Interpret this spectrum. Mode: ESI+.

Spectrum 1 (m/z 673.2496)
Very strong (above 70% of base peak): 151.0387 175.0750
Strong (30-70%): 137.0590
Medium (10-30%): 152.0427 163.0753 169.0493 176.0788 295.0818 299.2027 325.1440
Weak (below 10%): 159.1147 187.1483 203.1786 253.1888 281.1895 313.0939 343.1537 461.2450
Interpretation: The ion is C34H41O14+. Retention time: 253 s.
Assigned peaks: 343.1537 C20H23O5+ | 325.1440 C20H21O4+ | 295.0818 C14H15O7+ | 281.1895 C20H25O+ | 203.1786 C15H23+ | 187.1483 C14H19+ | 175.0750 C11H11O2+ | 169.0493 C8H9O4+ | 163.0753 C10H11O2+ | 151.0387 C8H7O3+ | 137.0590 C8H9O2+

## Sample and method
Source given for the study: food metagenome
Instrument: maXis
Sample metadata: setting: solid material, frozen; material: Hot_pepper_sauce; food category: food_source_plant; method: C18 reverse phase UHPLC, ESI positive, Bruker maXis impact HD; extract: ethanol-water (19:1)
Data set: GFOP - Food - Beverage - Data set 1
